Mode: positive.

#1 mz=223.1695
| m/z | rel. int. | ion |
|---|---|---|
| 163.1483 | 100 | C12H19+ (C2H4O2 lost) |
| 205.1589 | 60 | C14H21O+ (H2O lost) |
| 147.1170 | 42 | C11H15+ (C3H8O2 lost) |
| 107.0857 | 38 | C8H11+ |
| 187.1483 | 26 | C14H19+ (2 H2O lost) |
| 223.1693 | 17 | C14H23O2+ precursor |
| 145.1013 | 17 | C11H13+ (C3H10O2 lost) |
| 121.1013 | 17 | C9H13+ |
| 161.1327 | 15 | C12H17+ (C2H6O2 lost) |
| 93.0700 | 12 | C7H9+ |
| 135.1168 | 11 | C10H15+ (C4H8O2 lost) |
| 95.0856 | 10 | C7H11+ |
| 97.0649 | 10 | C6H9O+ |
| 119.0856 | 8 | C9H11+ |
| 81.0701 | 8 | C6H9+ |
| 165.1278 | 6 | C11H17O+ (C3H6O lost) |
| 149.0963 | 6 | C10H13O+ (C4H10O lost) |
| 149.0236 | 6 |  |
| 105.0701 | 5 | C8H9+ |
| 99.0805 | 5 | C6H11O+ |
| 163.1123 | 5 | C11H15O+ (C3H8O lost) |
| 123.0805 | 4 | C8H11O+ |
| 109.1014 | 4 |  |
| 131.0856 | 3 |  |
| 181.1585 | 3 |  |
| 79.0545 | 2 |  |
| 123.1165 | 2 |  |
| 83.0857 | 2 |  |
What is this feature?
Ion formula C14H23O2+; adduct and structure open. RT 571 s.

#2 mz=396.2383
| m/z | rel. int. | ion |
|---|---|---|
| 347.1857 | 100 | C20H27O5+ (CH7NO lost) |
| 301.1801 | 86 | C19H25O3+ (C2H9NO3 lost) |
| 329.2120 | 72 |  |
| 329.1750 | 65 | C20H25O4+ (CH9NO2 lost) |
| 361.2010 | 62 | C21H29O5+ (H2O + NH3 lost) |
| 319.1909 | 57 | C19H27O4+ (C2H7NO2 lost) |
| 287.1642 | 45 | C18H23O3+ |
| 379.2155 | 45 |  |
| 241.1589 | 43 |  |
| 333.2064 | 43 | C20H29O4+ (CH5NO2 lost) |
| 269.1537 | 36 | C18H21O2+ |
| 245.1536 | 33 | C16H21O2+ |
| 259.1695 | 32 | C17H23O2+ |
| 319.1536 | 30 | C18H23O5+ (C3H11NO lost) |
| 315.1591 | 28 | C19H23O4+ (C2H11NO2 lost) |
| 283.1701 | 27 | C19H23O2+ |
| 273.1844 | 26 | C18H25O2+ |
| 301.2168 | 25 | C20H29O2+ (CH5NO4 lost) |
| 227.1438 | 25 |  |
| 259.1333 | 25 |  |
| 107.0858 | 24 | C8H11+ |
| 379.1739 | 24 |  |
| 351.2175 | 24 | C20H31O5+ (CH3NO lost) |
| 255.1387 | 24 |  |
| 119.0859 | 24 | C9H11+ |
| 171.1170 | 24 | C13H15+ |
| 199.1479 | 24 | C15H19+ |
| 347.1480 | 23 |  |
Which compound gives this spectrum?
C21H34NO6+; most likely C21H30O6 as [M+NH4]+. No structure assigned. RT 590 s.

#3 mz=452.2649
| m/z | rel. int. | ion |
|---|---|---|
| 101.0599 | 100 | C5H9O2+ |
| 357.2068 | 51 | C22H29O4+ (C2H9NO3 lost) |
| 403.2164 | 45 |  |
| 285.2084 | 43 | C19H27NO+• |
| 417.2292 | 37 |  |
| 325.1800 | 33 | C21H25O3+ |
| 385.2042 | 33 |  |
| 375.2213 | 32 |  |
| 435.2458 | 27 |  |
| 107.0857 | 26 | C8H11+ |
| 95.0855 | 24 | C7H11+ |
| 403.1642 | 24 |  |
| 297.1852 | 23 |  |
| 371.1858 | 23 | C22H27O5+ (C2H11NO2 lost) |
| 343.1878 | 23 |  |
| 121.1013 | 22 | C9H13+ |
| 389.1907 | 22 |  |
| 343.1579 | 21 |  |
| 311.1641 | 20 |  |
| 119.0857 | 20 | C9H11+ |
| 145.1015 | 19 | C11H13+ |
| 269.1538 | 19 |  |
| 315.1591 | 18 |  |
| 315.1966 | 18 | C20H27O3+ |
| 375.1742 | 18 |  |
| 283.1669 | 18 |  |
| 171.1171 | 18 | C13H15+ |
| 109.1013 | 18 | C8H13+ |
What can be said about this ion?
Ion formula C24H38NO7+; adduct and structure open. RT 591 s.

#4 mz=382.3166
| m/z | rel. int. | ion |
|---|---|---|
| 89.0599 | 100 | C4H9O2+ |
| 133.0861 | 57 | C6H13O3+ |
| 365.2903 | 32 | C19H41O6+ (NH3 lost) |
| 239.1493 | 28 | C10H23O6+ |
| 85.1014 | 18 | C6H13+ |
| 177.1124 | 10 | C8H17O4+ |
| 215.2010 | 6 |  |
| 151.0966 | 4 | C6H15O4+ |
| 195.1229 | 3 |  |
| 259.2271 | 3 |  |
| 127.1483 | 2 |  |
| 171.1745 | 2 |  |
| 117.0911 | 2 |  |
| 321.2636 | 2 |  |
| 87.0442 | 2 |  |
| 83.0858 | 1 |  |
| 221.1383 | 1 |  |
| 107.0704 | 1 |  |
Best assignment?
C19H44NO6+; most likely C19H40O6 as [M+NH4]+. No structure assigned. Class: Organooxygen compounds. RT 595 s.
Possible structures for C19H40O6 [M+NH4]+ (probability): 3,6,9,12,15-Pentaoxatetracosan-1-ol, CCCCCCCCCOCCOCCOCCOCCOCCO (30%); CC(C)CCCCCCOCCOCCOCCOCCOCCO (5%); CCCCCC(C)CCOCCOCCOCCOCCOCCO (3%); none of these (62%)

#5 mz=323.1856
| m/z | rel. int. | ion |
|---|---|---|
| 323.1859 | 100 | C18H27O5+ precursor |
| 291.1601 | 39 | C17H23O4+ (CH4O lost) |
| 305.1756 | 31 | C18H25O4+ (H2O lost) |
| 249.1487 | 20 | C15H21O3+ (C3H6O2 lost) |
| 245.1538 | 11 | C16H21O2+ (C2H6O3 lost) |
| 249.1111 | 10 |  |
| 239.1277 | 8 | C13H19O4+ (C5H8O lost) |
| 231.1389 | 8 | C15H19O2+ (C3H8O3 lost) |
| 267.1782 | 7 |  |
| 207.1011 | 7 | C12H15O3+ |
| 193.0863 | 6 | C11H13O3+ |
| 179.1072 | 6 | C11H15O2+ |
| 161.0965 | 5 | C11H13O+ |
| 119.0856 | 4 | C9H11+ |
| 161.0600 | 4 | C10H9O2+ |
| 217.1586 | 4 | C15H21O+ |
| 107.0856 | 4 | C8H11+ |
| 189.0910 | 4 | C12H13O2+ |
| 151.0756 | 4 | C9H11O2+ |
| 263.1650 | 4 | C16H23O3+ (C2H4O2 lost) |
| 147.0809 | 4 | C10H11O+ |
| 203.1063 | 4 | C13H15O2+ |
| 185.1326 | 3 | C14H17+ |
| 273.1489 | 3 | C17H21O3+ (CH6O2 lost) |
| 235.0968 | 3 | C13H15O4+ (C5H12O lost) |
| 121.1014 | 3 | C9H13+ |
| 175.1122 | 3 | C12H15O+ |
| 147.1170 | 3 | C11H15+ |
Annotation?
Ion formula C18H27O5+; adduct and structure open. RT 603 s.

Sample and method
Source given for the study: Ocean Environmental Samples
Mass spectrometer: Q Exactive
Study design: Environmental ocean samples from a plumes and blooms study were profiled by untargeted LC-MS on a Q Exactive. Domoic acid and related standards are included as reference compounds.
Method: Q Exactive LC-MS
Project: 220420 PlumesBlooms EnvMetabOrbi
Accession: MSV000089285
